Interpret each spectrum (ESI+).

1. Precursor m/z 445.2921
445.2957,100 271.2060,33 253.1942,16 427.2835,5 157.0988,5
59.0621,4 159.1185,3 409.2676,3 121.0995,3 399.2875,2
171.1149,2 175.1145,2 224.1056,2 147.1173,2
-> Ion C27H41O5+, likely [M+H]+ of C27H40O5; structure open. Class: Steroids and steroid derivatives. Eluted at 0.6 min.
Peak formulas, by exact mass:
  147.1173: C11H15+
  253.1942: C19H25+
  271.2060: C19H27O+
  399.2875: C26H39O3+
  427.2835: C27H39O4+
  445.2957: precursor

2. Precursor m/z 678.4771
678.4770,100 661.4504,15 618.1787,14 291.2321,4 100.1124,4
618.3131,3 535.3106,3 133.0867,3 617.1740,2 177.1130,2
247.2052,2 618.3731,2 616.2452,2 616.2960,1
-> The ion is C35H68NO11+. Eluted at 1.4 min.
Peak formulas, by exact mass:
  133.0867: C6H13O3+
  177.1130: C8H17O4+
  247.2052: C17H27O+
  291.2321: C19H31O2+
  535.3106: C26H47O11+
  661.4504: C35H65O11+
  678.4770: precursor

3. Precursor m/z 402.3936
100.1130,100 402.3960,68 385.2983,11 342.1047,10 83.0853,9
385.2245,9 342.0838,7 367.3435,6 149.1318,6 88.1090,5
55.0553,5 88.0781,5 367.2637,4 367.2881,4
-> The ion is C24H52NO3+. Eluted at 2.8 min.
Peak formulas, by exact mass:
  55.0553: C4H7+
  83.0853: C6H11+
  100.1130: C6H14N+
  149.1318: C11H17+
  402.3960: precursor

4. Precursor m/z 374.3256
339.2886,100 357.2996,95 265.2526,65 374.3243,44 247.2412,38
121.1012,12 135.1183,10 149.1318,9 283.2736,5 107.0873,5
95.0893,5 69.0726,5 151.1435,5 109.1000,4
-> The ion is C21H44NO4+. Class: Glycerolipids. Eluted at 2.9 min.
Peak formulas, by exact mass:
  121.1012: C9H13+
  149.1318: C11H17+
  247.2412: C18H31+
  265.2526: C18H33O+
  339.2886: C21H39O3+
  357.2996: C21H41O4+
  374.3243: precursor

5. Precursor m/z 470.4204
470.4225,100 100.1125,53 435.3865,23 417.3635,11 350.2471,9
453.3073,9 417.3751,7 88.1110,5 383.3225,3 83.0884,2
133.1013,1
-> The ion is C28H56NO4+. Eluted at 3.4 min.
Peak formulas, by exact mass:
  417.3751: C28H49O2+
  435.3865: C28H51O3+
  470.4225: precursor

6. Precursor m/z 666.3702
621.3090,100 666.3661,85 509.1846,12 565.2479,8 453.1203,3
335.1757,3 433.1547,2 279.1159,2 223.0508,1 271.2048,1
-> Ion C37H45FN9O2+; neutral C37H44FN9O2, RDBE 20; structure open. Eluted at 4.6 min.
Peak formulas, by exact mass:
  509.1846: C27H22FN8O2+
  565.2479: C31H30FN8O2+
  621.3090: C35H38FN8O2+
  666.3661: precursor

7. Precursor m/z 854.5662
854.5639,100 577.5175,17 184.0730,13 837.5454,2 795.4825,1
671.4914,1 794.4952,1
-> Level 3: PC 42:10 | C50H80NO8P | [M+H]+. Sum composition; the individual chains are not resolved. Eluted at 5.7 min.
Peak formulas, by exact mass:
  184.0730: C5H15NO4P+
  577.5175: C37H69O4+
  837.5454: C50H78O8P+
  854.5639: precursor

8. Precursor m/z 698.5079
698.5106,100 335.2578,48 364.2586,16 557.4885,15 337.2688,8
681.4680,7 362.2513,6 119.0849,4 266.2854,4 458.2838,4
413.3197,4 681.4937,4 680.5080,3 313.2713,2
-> The ion is C39H73NO7P+. Class: Glycerophospholipids. Eluted at 6.3 min.
Peak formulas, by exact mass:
  119.0849: C9H11+
  266.2854: C18H36N+
  335.2578: C21H35O3+
  413.3197: C24H46O3P+
  698.5106: precursor

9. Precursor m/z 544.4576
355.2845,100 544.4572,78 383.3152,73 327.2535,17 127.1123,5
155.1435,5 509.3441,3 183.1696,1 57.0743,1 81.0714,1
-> Ion C31H62NO6+, likely [M+NH4]+ of C31H58O6; structure open. Class: Glycerolipids. Eluted at 6.5 min.
Peak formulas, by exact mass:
  127.1123: C8H15O+
  155.1435: C10H19O+
  327.2535: C19H35O4+
  355.2845: C21H39O4+
  383.3152: C23H43O4+
  544.4572: precursor

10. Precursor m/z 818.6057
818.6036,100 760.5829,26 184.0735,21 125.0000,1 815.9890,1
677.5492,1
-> Lipid: PC O-40:7 (C48H84NO7P, [M+H]+). Eluted at 6.6 min.
Peak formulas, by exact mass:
  184.0735: C5H15NO4P+
  818.6036: precursor

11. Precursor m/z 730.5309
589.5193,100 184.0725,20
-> The ion is C40H77NO8P+. Class: Glycerophospholipids. Eluted at 6.7 min.
Peak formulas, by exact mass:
  184.0725: C5H15NO4P+
  589.5193: C38H69O4+

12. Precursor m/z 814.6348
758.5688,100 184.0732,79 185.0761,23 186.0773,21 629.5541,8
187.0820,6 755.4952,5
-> [M+H]+ of PC 38:2, C46H88NO8P (rule-based lipid annotation). Eluted at 6.8 min.
Peak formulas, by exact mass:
  184.0732: C5H15NO4P+
  758.5688: C42H81NO8P+

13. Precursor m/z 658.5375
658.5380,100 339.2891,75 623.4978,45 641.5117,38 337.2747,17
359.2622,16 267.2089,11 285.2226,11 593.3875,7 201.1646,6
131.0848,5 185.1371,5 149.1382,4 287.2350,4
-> The ion is C41H72NO5+. Eluted at 7.3 min.
Peak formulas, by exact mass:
  131.0848: C10H11+
  201.1646: C15H21+
  285.2226: C20H29O+
  337.2747: C21H37O3+
  339.2891: C21H39O3+
  359.2622: C26H33N+•
  641.5117: C41H69O5+
  658.5380: precursor

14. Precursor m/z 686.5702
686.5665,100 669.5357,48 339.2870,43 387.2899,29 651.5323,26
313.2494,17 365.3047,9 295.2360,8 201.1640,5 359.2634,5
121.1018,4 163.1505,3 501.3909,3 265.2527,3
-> The ion is best explained as C43H76NO5+. Eluted at 7.6 min.
Peak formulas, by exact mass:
  121.1018: C9H13+
  201.1640: C15H21+
  265.2527: C18H33O+
  359.2634: C26H33N+•
  365.3047: C23H41O3+
  387.2899: C25H39O3+
  651.5323: C43H71O4+
  686.5665: precursor

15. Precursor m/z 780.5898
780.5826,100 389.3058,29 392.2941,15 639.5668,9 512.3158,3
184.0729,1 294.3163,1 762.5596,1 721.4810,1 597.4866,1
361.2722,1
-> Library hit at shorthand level: PE O-40:5 | C45H82NO7P | [M+H]+. Eluted at 7.7 min.
Peak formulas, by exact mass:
  184.0729: C5H15NO4P+
  294.3163: C20H40N+
  389.3058: C25H41O3+
  780.5826: precursor

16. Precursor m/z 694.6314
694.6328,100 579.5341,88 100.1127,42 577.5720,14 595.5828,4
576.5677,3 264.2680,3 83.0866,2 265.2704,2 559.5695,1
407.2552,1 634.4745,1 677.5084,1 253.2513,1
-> Ion formula probably C43H84NO5+. Eluted at 7.9 min.
Peak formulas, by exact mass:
  100.1127: C6H14N+
  577.5720: C42H73+
  579.5341: C37H71O4+
  595.5828: C42H75O+
  694.6328: precursor

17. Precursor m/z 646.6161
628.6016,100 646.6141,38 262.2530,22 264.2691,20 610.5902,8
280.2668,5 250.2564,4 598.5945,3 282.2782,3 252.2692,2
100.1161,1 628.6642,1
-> [M+H]+ of Cer 42:3;O2, C42H79NO3. Eluted at 8.1 min.
Peak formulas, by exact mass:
  262.2530: C18H32N+
  264.2691: C18H34N+
  610.5902: C42H76NO+
  628.6016: C42H78NO2+
  646.6141: precursor

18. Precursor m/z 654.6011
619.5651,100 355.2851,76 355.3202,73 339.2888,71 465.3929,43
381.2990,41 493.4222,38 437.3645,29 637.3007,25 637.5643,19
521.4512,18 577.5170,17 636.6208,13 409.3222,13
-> DG 18:1_19:0, C40H76O5, [M+NH4]+; diacylglycerol by its class-specific fragments. Double-bond positions are not determined. Eluted at 8.3 min.
Peak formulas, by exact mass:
  339.2888: C21H39O3+
  355.2851: C21H39O4+
  355.3202: C22H43O3+
  577.5170: C37H69O4+
  619.5651: C40H75O4+

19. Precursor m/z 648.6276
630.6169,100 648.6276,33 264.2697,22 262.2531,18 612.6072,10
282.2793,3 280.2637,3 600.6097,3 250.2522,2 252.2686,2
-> The ion is C42H82NO3+. Class: Sphingolipids. Eluted at 8.5 min.
Peak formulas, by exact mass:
  262.2531: C18H32N+
  264.2697: C18H34N+
  612.6072: C42H78NO+
  630.6169: C42H80NO2+
  648.6276: precursor

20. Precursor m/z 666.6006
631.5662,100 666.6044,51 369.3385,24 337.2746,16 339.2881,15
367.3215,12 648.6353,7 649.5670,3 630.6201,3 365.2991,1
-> Fragments are those of a diacylglycerol. Mass fits DG 38:2, C41H76O5, as [M+NH4]+. Eluted at 8.5 min.
Peak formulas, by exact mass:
  337.2746: C21H37O3+
  339.2881: C21H39O3+
  367.3215: C23H43O3+
  369.3385: C23H45O3+
  631.5662: C41H75O4+
  666.6044: precursor

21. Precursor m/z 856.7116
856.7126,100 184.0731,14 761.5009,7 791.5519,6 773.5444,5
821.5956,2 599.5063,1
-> Lipid: PC O-42:2 (C50H98NO7P, [M+H]+). Eluted at 8.8 min.
Peak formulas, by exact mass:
  184.0731: C5H15NO4P+
  856.7126: precursor

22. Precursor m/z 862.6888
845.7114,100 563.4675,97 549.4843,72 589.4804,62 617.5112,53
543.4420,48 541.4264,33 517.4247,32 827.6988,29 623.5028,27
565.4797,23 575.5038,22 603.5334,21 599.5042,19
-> Lipid: TG 52:9 (C55H88O6, [M+NH4]+). Only the total of carbons and double bonds is known. Eluted at 9.3 min.
Peak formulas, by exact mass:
  517.4247: C33H57O4+
  541.4264: C35H57O4+
  543.4420: C35H59O4+
  563.4675: C35H63O5+
  575.5038: C37H67O4+
  589.4804: C37H65O5+
  599.5042: C39H67O4+
  603.5334: C39H71O4+
  617.5112: C39H69O5+
  623.5028: C41H67O4+

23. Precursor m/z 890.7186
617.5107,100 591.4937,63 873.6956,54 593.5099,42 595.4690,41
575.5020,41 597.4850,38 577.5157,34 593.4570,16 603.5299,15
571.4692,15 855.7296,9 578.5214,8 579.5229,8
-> Level 3: TG 54:9 | C57H92O6 | [M+NH4]+. Sum composition; the individual chains are not resolved. Eluted at 9.5 min.
Peak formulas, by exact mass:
  575.5020: C37H67O4+
  593.4570: C39H61O4+
  597.4850: C39H65O4+
  873.6956: C57H93O6+

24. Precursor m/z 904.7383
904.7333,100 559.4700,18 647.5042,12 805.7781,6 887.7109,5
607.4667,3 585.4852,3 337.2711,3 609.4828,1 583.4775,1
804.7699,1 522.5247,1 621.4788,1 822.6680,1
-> Lipid: TG 55:9 (C58H94O6, [M+NH4]+). Eluted at 9.7 min.
Peak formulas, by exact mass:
  522.5247: C34H68NO2+
  559.4700: C36H63O4+
  585.4852: C38H65O4+
  647.5042: C43H67O4+
  887.7109: C58H95O6+
  904.7333: precursor

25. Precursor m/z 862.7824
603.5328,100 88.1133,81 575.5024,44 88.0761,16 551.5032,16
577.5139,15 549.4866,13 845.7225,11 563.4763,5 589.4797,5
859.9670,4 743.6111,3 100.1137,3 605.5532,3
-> The ion is C54H104NO6+. Class: Glycerolipids. Eluted at 9.8 min.
Peak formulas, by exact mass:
  549.4866: C35H65O4+
  551.5032: C35H67O4+
  575.5024: C37H67O4+
  603.5328: C39H71O4+

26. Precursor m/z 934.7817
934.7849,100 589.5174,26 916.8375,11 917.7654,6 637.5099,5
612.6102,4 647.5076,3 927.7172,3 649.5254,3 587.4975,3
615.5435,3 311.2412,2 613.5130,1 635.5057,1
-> triacylglycerol; TG 57:8; C60H100O6; [M+NH4]+. Only the total of carbons and double bonds is known. Eluted at 10.2 min.
Peak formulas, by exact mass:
  589.5174: C38H69O4+
  612.6102: C42H78NO+
  635.5057: C42H67O4+
  637.5099: C41H67NO4+•
  647.5076: C43H67O4+
  649.5254: C39H71NO6+•
  917.7654: C60H101O6+
  934.7849: precursor

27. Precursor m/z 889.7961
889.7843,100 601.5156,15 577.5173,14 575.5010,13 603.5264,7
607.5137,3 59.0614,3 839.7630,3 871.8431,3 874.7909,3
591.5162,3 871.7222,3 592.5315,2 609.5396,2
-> The ion is C55H105N2O6+. This ion alone may not settle the call. Eluted at 10.3 min.
Peak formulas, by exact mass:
  59.0614: C2H7N2+
  592.5315: C37H70NO4+
  601.5156: C34H69N2O6+
  603.5264: C38H69NO4+•
  839.7630: C54H99N2O4+

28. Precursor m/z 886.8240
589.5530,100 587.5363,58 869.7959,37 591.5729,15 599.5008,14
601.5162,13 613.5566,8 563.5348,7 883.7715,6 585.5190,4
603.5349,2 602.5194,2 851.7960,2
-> Ion formula probably C57H108NO5+. Eluted at 10.8 min.
Peak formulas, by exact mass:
  589.5530: C39H73O3+
  591.5729: C39H75O3+
  601.5162: C39H69O4+
  613.5566: C41H73O3+
  869.7959: C57H105O5+

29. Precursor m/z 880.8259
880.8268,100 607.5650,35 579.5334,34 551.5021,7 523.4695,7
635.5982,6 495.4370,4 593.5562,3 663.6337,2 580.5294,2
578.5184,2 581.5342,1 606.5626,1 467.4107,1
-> [M+NH4]+ of C55H106O6. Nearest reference: TG 52:0; the fit is partial. Only the total of carbons and double bonds is known. Eluted at 11.0 min.
Peak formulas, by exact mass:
  551.5021: C35H67O4+
  579.5334: C37H71O4+
  607.5650: C39H75O4+
  635.5982: C41H79O4+
  880.8268: precursor

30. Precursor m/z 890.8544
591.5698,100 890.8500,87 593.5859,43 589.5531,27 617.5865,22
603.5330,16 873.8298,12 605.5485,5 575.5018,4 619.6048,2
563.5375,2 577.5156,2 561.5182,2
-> Ion formula probably C57H112NO5+. Eluted at 11.2 min.
Peak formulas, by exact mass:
  589.5531: C39H73O3+
  591.5698: C39H75O3+
  593.5859: C39H77O3+
  605.5485: C39H73O4+
  617.5865: C41H77O3+
  873.8298: C57H109O5+
  890.8500: precursor

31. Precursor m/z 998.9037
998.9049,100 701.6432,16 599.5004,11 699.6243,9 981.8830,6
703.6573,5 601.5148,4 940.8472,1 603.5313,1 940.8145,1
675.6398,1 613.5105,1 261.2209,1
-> Level 3: TG 61:4 | C64H116O6 | [M+NH4]+. Eluted at 11.2 min.
Peak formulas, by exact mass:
  261.2209: C18H29O+
  701.6432: C46H85O4+
  703.6573: C46H87O4+
  981.8830: C64H117O6+
  998.9049: precursor

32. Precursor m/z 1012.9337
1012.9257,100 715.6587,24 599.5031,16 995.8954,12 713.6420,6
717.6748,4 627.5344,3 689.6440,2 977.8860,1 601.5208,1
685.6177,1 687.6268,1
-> Ion formula probably C65H122NO6+. Eluted at 11.3 min.
Peak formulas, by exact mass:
  599.5031: C39H67O4+
  601.5208: C39H69O4+
  627.5344: C41H71O4+
  689.6440: C45H85O4+
  713.6420: C47H85O4+
  715.6587: C47H87O4+
  717.6748: C47H89O4+
  977.8860: C65H117O5+
  995.8954: C65H119O6+
  1012.9257: precursor

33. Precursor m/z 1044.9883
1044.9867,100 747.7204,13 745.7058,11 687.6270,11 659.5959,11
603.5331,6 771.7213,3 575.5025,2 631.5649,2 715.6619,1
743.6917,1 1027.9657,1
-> Ion formula probably C67H130NO6+. Eluted at 12.2 min.
Peak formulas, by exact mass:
  575.5025: C37H67O4+
  603.5331: C39H71O4+
  631.5649: C41H75O4+
  659.5959: C43H79O4+
  687.6270: C45H83O4+
  715.6619: C47H87O4+
  743.6917: C49H91O4+
  745.7058: C49H93O4+
  747.7204: C49H95O4+
  771.7213: C51H95O4+
  1027.9657: C67H127O6+
  1044.9867: precursor

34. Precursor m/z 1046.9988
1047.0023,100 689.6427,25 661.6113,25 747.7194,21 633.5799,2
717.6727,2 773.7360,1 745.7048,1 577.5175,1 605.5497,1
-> Ion formula probably C67H132NO6+. Eluted at 12.4 min.
Peak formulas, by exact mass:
  633.5799: C41H77O4+
  661.6113: C43H81O4+
  689.6427: C45H85O4+
  717.6727: C47H89O4+
  747.7194: C49H95O4+
  773.7360: C51H97O4+
  1047.0023: precursor

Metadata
Organism or sample type: Homo sapiens
This injection: method: reversed-phase LC-MS, positive mode, QTOF; clinical group: scleroderma with PAH; material: plasma; treatment: peak exercise
Dataset: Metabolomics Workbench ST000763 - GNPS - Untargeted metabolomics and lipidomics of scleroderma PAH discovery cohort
